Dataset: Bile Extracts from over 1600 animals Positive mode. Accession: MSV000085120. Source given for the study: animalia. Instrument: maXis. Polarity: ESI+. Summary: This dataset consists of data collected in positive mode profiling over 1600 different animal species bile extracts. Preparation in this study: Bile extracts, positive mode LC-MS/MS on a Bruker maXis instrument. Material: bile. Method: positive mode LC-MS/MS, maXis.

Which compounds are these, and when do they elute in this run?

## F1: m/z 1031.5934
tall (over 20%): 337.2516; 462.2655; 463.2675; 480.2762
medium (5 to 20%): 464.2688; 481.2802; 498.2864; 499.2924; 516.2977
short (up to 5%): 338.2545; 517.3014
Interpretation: Ion formula C52H91N2O14S2+; adduct and structure open. It comes off at 3.9 min.
Candidates for C26H45NO7S [2M+H]+, with the chance of each: Taurocholic acid, CC(CCC(=O)NCCS(=O)(=O)O)C1CCC2C3C(O)CC4CC(O)CCC4(C)C3CC(O)C12C: 0.30 | CC1CC(O)CC2CC(O)C3C(CC(O)C4(C)C(C(C)CCC(=O)NCCS(=O)(=O)O)CCC34)C12: 0.03 | not listed: 0.67

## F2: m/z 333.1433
tall (over 20%): 213.1008 [C13H13N2O+]; 226.0742; 241.0974 [C14H13N2O2+]; 255.1132 [C15H15N2O2+]; 256.0972 [C15H14NO3+]; 283.1083 [C16H15N2O3+]
medium (5 to 20%): 198.0788; 212.0947; 227.0807 [C13H11N2O2+]; 227.1167 [C14H15N2O+]; 229.0963 [C13H13N2O2+]; 240.0901; 242.1012
short (up to 5%): 225.0694; 284.1079
Interpretation: Likely formula C17H20N2O5 ([M+H]+, ion C17H21N2O5+). It comes off at 3.8 min.

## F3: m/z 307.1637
tall (over 20%): 108.0443 [C6H6NO+]; 122.0591 [C7H8NO+]; 136.0768 [C8H10NO+]; 138.0920 [C8H12NO+]; 140.1060 [C8H14NO+]; 150.0533 [C8H8NO2+]; 160.0747 [C10H10NO+]; 164.0694 [C9H10NO2+]; 202.1241 [C13H16NO+]; 216.1166; 216.1403; 229.0486; 230.1175 [C14H16NO2+]; 244.1321 [C15H18NO2+]; 261.1596 [C15H21N2O2+]; 272.1325; 289.1537 [C16H21N2O3+]
medium (5 to 20%): 95.0862 [C7H11+]; 123.0554 [C6H7N2O+]; 139.0979; 151.0573; 152.0724; 161.0854; 168.0874; 173.0807 [C8H13O4+]; 187.0899; 188.0674; 202.0829; 203.1231; 214.1185; 215.0945; 215.1152; 216.0945; 217.1438; 229.1333 [C14H17N2O+]; 232.1246
Interpretation: Ion formula C16H23N2O4+; adduct and structure open. It comes off at 3.7 min.

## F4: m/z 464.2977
tall (over 20%): 145.1008 [C11H13+]; 147.1161 [C11H15+]; 159.1167 [C12H15+]; 185.1322 [C14H17+]; 197.1322 [C15H17+]; 199.1475 [C15H19+]; 211.1479 [C16H19+]; 213.1617 [C16H21+]; 225.1646 [C17H21+]; 243.1382 [C16H19O2+]; 307.2419 [C23H31+]; 308.2469; 325.2521 [C23H33O+]; 335.2336 [C24H31O+]; 353.2450 [C24H33O2+]; 354.2489; 371.2556 [C24H35O3+]
medium (5 to 20%): 107.0855 [C8H11+]; 133.1008 [C10H13+]; 157.0995 [C12H13+]; 161.1328 [C12H17+]; 171.1183; 183.1157 [C14H15+]; 201.1644 [C15H21+]; 227.1422 [C16H19O+]; 229.1581 [C16H21O+]; 245.1521 [C16H21O2+]; 251.1766 [C19H23+]; 253.1605 [C18H21O+]; 295.2072; 317.2274 [C24H29+]; 326.2528; 336.2435; 410.2653; 428.2756 [C26H38NO4+]; 464.3025 [C26H42NO6+ (precursor)]
Interpretation: Likely formula C26H41NO6 ([M+H]+, ion C26H42NO6+). Likely class: Steroids and steroid derivatives. It comes off at 3.7 min.
Candidates for C26H41NO6 [M+H]+, with the chance of each: CC(CCC(=O)NCC(=O)O)C1CCC2C3C(O)CC4CC(O)CCC4(C)C3CC(=O)C12C (in silico): 0.17 | not listed: 0.83

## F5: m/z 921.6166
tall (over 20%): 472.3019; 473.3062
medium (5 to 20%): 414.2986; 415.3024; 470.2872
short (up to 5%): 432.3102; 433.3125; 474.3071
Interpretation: Ion formula C52H86N2NaO10+; adduct and structure open. It comes off at 5.1 min.

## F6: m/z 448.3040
tall (over 20%): 133.1020 [C10H13+]; 135.1158 [C10H15+]; 143.0829; 145.0993; 147.1171 [C11H15+]; 157.1017 [C12H13+]; 158.0814 [C7H12NO3+]; 159.1178 [C12H15+]; 161.1328 [C12H17+]; 177.1305; 183.1137; 185.1317 [C14H17+]; 187.1473 [C14H19+]; 197.1330 [C15H17+]; 199.1453; 209.1328 [C16H17+]; 211.1460 [C16H19+]; 213.1615 [C16H21+]; 223.1473 [C17H19+]; 225.1643 [C17H21+]; 227.1444 [C16H19O+]; 227.1824; 229.1560; 235.1490 [C18H19+]; 237.1637 [C18H21+]; 241.1590 [C17H21O+]; 317.2203; 319.2377; 335.2336 [C24H31O+]; 337.2506 [C24H33O+]; 338.2572; 339.2681 [C24H35O+]; 410.2699; 411.2723; 412.2836 [C26H38NO3+]; 428.2786
Interpretation: Ion formula C26H42NO5+; adduct and structure open. Likely class: Steroids and steroid derivatives. It comes off at 4.5 min.

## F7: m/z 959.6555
tall (over 20%): 337.2515 [C24H33O+]; 426.2984 [C27H40NO3+]; 427.3035; 444.3097 [C27H42NO4+]; 448.3078
medium (5 to 20%): 319.2407 [C24H31+]; 338.2557; 355.2624 [C24H35O2+]; 390.2963; 412.2832 [C26H38NO3+]; 430.2951 [C26H40NO4+]; 445.3115; 449.3047; 462.3186; 480.3305 [C27H46NO6+]
short (up to 5%): 184.0729; 309.2574 [C23H33+]; 413.2828; 428.3040; 463.3214; 481.3358
Interpretation: Ion formula C54H91N2O12+; adduct and structure open. Likely class: Steroids and steroid derivatives. It comes off at 4.9 min.
Candidates for C27H45NO6 [2M+H]+, with the chance of each: Cholylsarcosine, CC(CCC(=O)N(C)CC(=O)O)C1CCC2C3C(O)CC4CC(O)CCC4(C)C3CC(O)C12C: 0.13 | COC1CC2CC(O)CCC2(C)C2CC(O)C3(C)C(C(C)CCC(=O)NCC(=O)O)CCC3C12: 0.13 | COC1CCC2(C)C(C1)CC(O)C1C2CC(O)C2(C)C(C(C)CCC(=O)NCC(=O)O)CCC12: 0.10 | COC(=O)CNC(=O)CCC(C)C1CCC2C3C(O)CC4CC(O)CCC4(C)C3CC(O)C12C (in silico): 0.09 | Ala-CA, CC(NC(=O)CCC(C)C1CCC2C3C(O)CC4CC(O)CCC4(C)C3CC(O)C12C)C(=O)O: 0.06 | not listed: 0.49

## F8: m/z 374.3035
tall (over 20%): 95.0862; 100.0757 [C5H10NO+]; 107.0853 [C8H11+]; 109.1026; 119.0853; 121.1008 [C9H13+]; 131.0854; 133.1028; 135.1155 [C10H15+]; 145.1029; 147.1181 [C11H15+]; 149.1321 [C11H17+]; 159.1156 [C12H15+]; 161.1343; 163.1136; 163.1478; 175.1138; 175.1487 [C13H19+]; 177.1264 [C12H17O+]; 185.1302; 187.1473 [C14H19+]; 189.1279 [C13H17O+]; 189.1627 [C14H21+]; 191.1427 [C13H19O+]; 201.1640 [C15H21+]; 203.1427 [C14H19O+]; 211.1436; 213.1631 [C16H21+]; 215.1795 [C16H23+]; 229.1597 [C16H21O+]; 229.1938 [C17H25+]; 243.2131; 257.1901 [C18H25O+]; 321.2569 [C24H33+]; 339.2672 [C24H35O+]; 356.2924 [C24H38NO+]
Interpretation: Level 3: related to the [M+H-H2O]+ ion of glycodeoxycholic acid, CC(CCC(=O)NCC(=O)O)C1CCC2C3CCC4CC(O)CCC4(C)C3CC(O)C12C, with -C2H2O2 (-58.0055 Da). 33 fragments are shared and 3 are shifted. Ion formula C24H40NO2+. Treat the relationship as a lead only. It comes off at 5.1 min.

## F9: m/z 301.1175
tall (over 20%): 213.1014 [C13H13N2O+]; 226.0740; 227.1173 [C14H15N2O+]; 240.0881; 241.0971 [C14H13N2O2+]; 255.1133 [C15H15N2O2+]; 256.0965 [C15H14NO3+]
medium (5 to 20%): 154.0759; 162.0567; 170.0978 [C12H12N+]; 172.0787; 182.0956 [C13H12N+]; 184.0848; 185.1030; 198.0800; 199.0856; 199.1178; 200.1048; 209.1034; 210.0914 [C14H12NO+]; 211.0892; 212.0948; 213.0640 [C12H9N2O2+]; 214.1064; 225.0657 [C13H9N2O2+]; 227.0769; 228.0641 [C13H10NO3+]; 228.1022 [C14H14NO2+]; 229.0978 [C13H13N2O2+]; 242.0997; 257.1028; 283.1019
short (up to 5%): 167.0730; 172.0995; 197.0692 [C12H9N2O+]; 226.1147
Interpretation: Likely formula C16H16N2O4 ([M+H]+, ion C16H17N2O4+). It comes off at 3.3 min.

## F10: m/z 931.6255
tall (over 20%): 337.2516 [C24H33O+]; 412.2834 [C26H38NO3+]; 413.2863; 430.2935 [C26H40NO4+]; 431.2969
medium (5 to 20%): 319.2405; 338.2553; 448.3055 [C26H42NO5+]; 466.3136; 467.3179
short (up to 5%): 414.2930
Interpretation: Ion formula C52H87N2O12+; adduct and structure open. Likely class: Steroids and steroid derivatives. It comes off at 4.1 min.
Candidates for C26H43NO6 [2M+H]+, with the chance of each: glycocholic acid, CC(CCC(=O)NCC(=O)O)C1CCC2C3C(O)CC4CC(O)CCC4(C)C3CC(O)C12C: 0.30 | not listed: 0.70

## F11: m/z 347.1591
tall (over 20%): 226.0735; 241.0965 [C14H13N2O2+]; 255.1124 [C15H15N2O2+]; 283.1070 [C16H15N2O3+]
medium (5 to 20%): 212.0962; 213.1025 [C13H13N2O+]; 227.0789; 227.1187 [C14H15N2O+]; 229.0968 [C13H13N2O2+]; 240.0888; 242.0990; 284.1095
short (up to 5%): 256.1158
Interpretation: Likely formula C18H22N2O5 ([M+H]+, ion C18H23N2O5+). It comes off at 4.2 min.

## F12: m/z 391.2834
tall (over 20%): 145.1012 [C11H13+]; 149.1345; 159.1165 [C12H15+]; 199.1482 [C15H19+]; 201.1634 [C15H21+]; 213.1654 [C16H21+]; 215.1794 [C16H23+]; 309.2574 [C23H33+]; 355.2623 [C24H35O2+]
medium (5 to 20%): 95.0883; 105.0702 [C8H9+]; 107.0859 [C8H11+]; 119.0871; 121.1001 [C9H13+]; 133.1008 [C10H13+]; 135.1180 [C10H15+]; 146.1046; 147.1164 [C11H15+]; 161.1325 [C12H17+]; 173.1322 [C13H17+]; 185.1317 [C14H17+]; 187.1471 [C14H19+]; 209.1302 [C16H17+]; 211.1477; 227.1428; 227.1799 [C17H23+]; 229.1576 [C16H21O+]; 229.1965; 239.1797; 245.1564; 310.2608; 319.2350; 337.2526 [C24H33O+]; 339.2690; 356.2719; 389.2234
Interpretation: [M+H]+, C24H38O4, CC(CCC(=O)O)C1CCC2C3CCC4CC(O)CCC4(C)C3CC(=O)C12C, 12-Ketolithocholic acid [level 2]. It comes off at 5.4 min.

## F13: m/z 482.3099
tall (over 20%): 157.1022 [C12H13+]; 197.1294; 199.1496 [C15H19+]; 209.1330 [C16H17+]; 211.1495 [C16H19+]; 225.1636 [C17H21+]; 227.1425 [C16H19O+]; 235.1461 [C18H19+]; 253.1607 [C18H21O+]; 317.2251 [C24H29+]; 335.2344 [C24H31O+]; 336.2388; 353.2479 [C24H33O2+]; 410.2659; 428.2775 [C26H38NO4+]
medium (5 to 20%): 145.1028; 158.0825; 159.1165 [C12H15+]; 169.1010 [C13H13+]; 171.1170 [C13H15+]; 183.1166 [C14H15+]; 185.1319 [C14H17+]; 210.1351; 213.1623 [C16H21+]; 223.1486 [C17H19+]; 225.1305; 228.1481; 229.1586 [C16H21O+]; 237.1616 [C18H21+]; 241.1584 [C17H21O+]; 249.1633 [C19H21+]; 253.1917; 255.1705; 267.1711; 318.2296; 411.2722
Interpretation: Likely formula C26H43NO7 ([M+H]+, ion C26H44NO7+). Likely class: Steroids and steroid derivatives. It comes off at 3.8 min.
Candidates for C26H43NO7 [M+H]+, with the chance of each: CC(CCC(=O)NCC(=O)O)C1CCC2C3C(O)CC4C(O)C(O)CCC4(C)C3CC(O)C12C: 0.06 | CC(CCC(=O)NCC(=O)O)C1CCC2C3C(O)C(O)C4CC(O)CCC4(C)C3CC(O)C12C (in silico): 0.05 | CC(CCC(=O)NCC(=O)O)C1CCC2C3C(O)CC4CC(O)CC(O)C4(C)C3CC(O)C12C (in silico): 0.03 | not listed: 0.86

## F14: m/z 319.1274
tall (over 20%): 213.1029 [C13H13N2O+]; 226.0760; 240.0878 [C11H14NO5+]; 241.0962 [C14H13N2O2+]; 255.1142 [C15H15N2O2+]; 256.0963 [C15H14NO3+]
medium (5 to 20%): 162.0550 [C9H8NO2+]; 196.0989; 197.0753; 198.0784; 212.0970; 225.0629; 227.0794; 227.1183 [C14H15N2O+]; 228.1014 [C14H14NO2+]; 229.0977 [C13H13N2O2+]; 242.0989; 257.0989; 283.1056 [C16H15N2O3+]; 284.1077
short (up to 5%): 170.0937; 178.0873 [C10H12NO2+]; 209.1077 [C14H13N2+]; 210.0905 [C14H12NO+]; 213.0635
Interpretation: Likely formula C16H18N2O5 ([M+H]+, ion C16H19N2O5+). It comes off at 3.3 min.
Candidates for C16H18N2O5 [M+H]+, with the chance of each: C=CC1=C(C)C(O)(C=C2NC(=O)C(CCC(=O)O)=C2C)NC1=O: 0.09 | C=CC1=C(C)C(=O)NC1(O)C=C1NC(=O)C(CCC(=O)O)=C1C: 0.08 | C=CC1=C(C)C(=O)NC1=CC1(O)NC(=O)C(CCC(=O)O)=C1C: 0.05 | not listed: 0.78

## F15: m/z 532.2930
tall (over 20%): 126.0228 [C2H8NO3S+]; 145.1000 [C11H13+]; 147.1166 [C11H15+]; 159.1188 [C9H19S+]; 171.1170 [C13H15+]; 173.1339; 185.1337; 196.0255; 197.1311 [C15H17+]; 199.1484 [C15H19+]; 201.1642 [C15H21+]; 208.0644 [C7H14NO4S+]; 211.1452; 213.1638 [C16H21+]; 214.1706; 215.1778 [C16H23+]; 224.0613; 225.1635 [C17H21+]; 227.1418 [C16H19O+]; 227.1802; 253.1932 [C19H25+]; 254.2007; 255.2093 [C19H27+]; 293.2239; 307.2404 [C23H31+]; 309.2578; 310.2612; 335.2352 [C24H31O+]; 337.2526; 338.2540; 355.2625; 356.2652; 460.2484; 462.2686; 478.2603 [C26H40NO5S+]; 479.2663
Interpretation: Likely formula C26H45NO8S ([M+H]+, ion C26H46NO8S+). Likely class: Steroids and steroid derivatives. It comes off at 3.9 min.
